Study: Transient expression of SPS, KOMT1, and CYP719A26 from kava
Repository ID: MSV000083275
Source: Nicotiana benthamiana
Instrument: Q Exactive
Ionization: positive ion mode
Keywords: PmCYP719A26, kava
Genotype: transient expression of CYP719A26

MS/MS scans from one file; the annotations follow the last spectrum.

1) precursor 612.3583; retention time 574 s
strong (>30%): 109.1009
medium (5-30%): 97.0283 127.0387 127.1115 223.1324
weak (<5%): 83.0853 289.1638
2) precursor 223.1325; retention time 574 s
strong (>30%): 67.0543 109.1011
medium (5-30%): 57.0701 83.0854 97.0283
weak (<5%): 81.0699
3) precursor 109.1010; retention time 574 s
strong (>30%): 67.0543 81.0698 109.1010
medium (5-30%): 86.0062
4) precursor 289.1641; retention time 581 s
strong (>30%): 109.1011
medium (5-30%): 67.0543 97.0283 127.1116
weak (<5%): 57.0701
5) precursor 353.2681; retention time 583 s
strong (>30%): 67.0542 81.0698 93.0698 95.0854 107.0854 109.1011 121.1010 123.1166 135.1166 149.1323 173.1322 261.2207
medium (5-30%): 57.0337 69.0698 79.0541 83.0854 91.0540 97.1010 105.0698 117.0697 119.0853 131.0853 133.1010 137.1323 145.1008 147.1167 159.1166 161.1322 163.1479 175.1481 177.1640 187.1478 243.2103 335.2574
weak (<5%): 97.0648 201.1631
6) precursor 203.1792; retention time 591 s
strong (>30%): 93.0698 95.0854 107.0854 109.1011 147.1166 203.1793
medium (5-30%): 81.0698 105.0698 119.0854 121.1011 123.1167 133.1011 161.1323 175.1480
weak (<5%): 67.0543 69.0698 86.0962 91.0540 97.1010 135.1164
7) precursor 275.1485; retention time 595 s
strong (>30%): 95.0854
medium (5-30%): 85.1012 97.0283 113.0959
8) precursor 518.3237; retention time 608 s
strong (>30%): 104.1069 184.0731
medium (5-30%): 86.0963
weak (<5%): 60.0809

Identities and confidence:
1 (612.3583): C28H54NO13+; most likely C28H50O13 as [M+NH4]+. No structure assigned. Class: Saccharolipids.
Peaks:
  83.0853: C6H11+
  97.0283: C5H5O2+
  109.1009: C8H13+
  127.0387: C6H7O3+
  127.1115: C8H15O+
  223.1324: C13H19O3+
  289.1638: C14H25O6+
Candidates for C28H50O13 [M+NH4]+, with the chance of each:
  CCCCCCCC(=O)OCC1OC(OC2(COC(=O)CCCCCCC)OC(CO)C(O)C2O)C(O)C(O)C1O, p=0.07
  CCCCCCCC(=O)OCC1OC(OC2(CO)OC(COC(=O)CCCCCCC)C(O)C2O)C(O)C(O)C1O, p=0.07
  CC(C)CCCCC(=O)OCC1OC(OC2(COC(=O)CCCCC(C)C)OC(CO)C(O)C2O)C(O)C(O)C1O (in silico), p=0.05
  CCCCCCCC(=O)OCC1OC(OC2(CO)OC(CO)C(O)C2OC(=O)CCCCCCC)C(O)C(O)C1O, p=0.05
  CC(C)CCCCC(=O)OCC1OC(OC2(CO)OC(COC(=O)CCCCC(C)C)C(O)C2O)C(O)C(O)C1O (in silico), p=0.04
  something else, p=0.72
2 (223.1325): Composition C13H19O3+; not identified further.
Peaks:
  57.0701: C4H9+
  67.0543: C5H7+
  81.0699: C6H9+
  83.0854: C6H11+
  97.0283: C5H5O2+
  109.1011: C8H13+
3 (109.1010): Composition C8H13+; not identified further. (p = 1.00).
Peaks:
  67.0543: C5H7+
  81.0698: C6H9+
  109.1010: C8H13+ (precursor)
4 (289.1641): Composition C14H25O6+; not identified further.
Peaks:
  57.0701: C4H9+
  67.0543: C5H7+
  97.0283: C5H5O2+
  109.1011: C8H13+
  127.1116: C8H15O+
5 (353.2681): Lipid MG 18:3 (C21H36O4, [M+H]+); chains and positions are not fixed.
Peaks:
  57.0337: C3H5O+
  67.0542: C5H7+
  69.0698: C5H9+
  79.0541: C6H7+
  81.0698: C6H9+
  83.0854: C6H11+
  91.0540: C7H7+
  93.0698: C7H9+
  95.0854: C7H11+
  97.0648: C6H9O+
  97.1010: C7H13+
  105.0698: C8H9+
  107.0854: C8H11+
  109.1011: C8H13+
  117.0697: C9H9+
  119.0853: C9H11+
  121.1010: C9H13+
  123.1166: C9H15+
  131.0853: C10H11+
  133.1010: C10H13+
  135.1166: C10H15+
  137.1323: C10H17+
  145.1008: C11H13+
  147.1167: C11H15+
  149.1323: C11H17+
  159.1166: C12H15+
  161.1322: C12H17+
  163.1479: C12H19+
  173.1322: C13H17+
  175.1481: C13H19+
  177.1640: C13H21+
  187.1478: C14H19+
  243.2103: C18H27+
  261.2207: C18H29O+
  335.2574: C21H35O3+
6 (203.1792): Composition C15H23+; not identified further. (p = 1.00).
Peaks:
  67.0543: C5H7+
  69.0698: C5H9+
  81.0698: C6H9+
  91.0540: C7H7+
  93.0698: C7H9+
  95.0854: C7H11+
  97.1010: C7H13+
  105.0698: C8H9+
  107.0854: C8H11+
  109.1011: C8H13+
  119.0854: C9H11+
  121.1011: C9H13+
  123.1167: C9H15+
  133.1011: C10H13+
  135.1164: C10H15+
  147.1166: C11H15+
  161.1323: C12H17+
  175.1480: C13H19+
  203.1793: C15H23+ (precursor)
7 (275.1485): Composition C13H23O6+; not identified further.
Peaks:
  85.1012: C6H13+
  95.0854: C7H11+
  97.0283: C5H5O2+
  113.0959: C7H13O+
8 (518.3237): [M+H]+ of LPC 18:3, C26H48NO7P (rule-based lipid annotation). Double-bond position and branching are not determined.
Peaks:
  60.0809: C3H10N+
  86.0963: C5H12N+
  104.1069: C5H14NO+
  184.0731: C5H15NO4P+
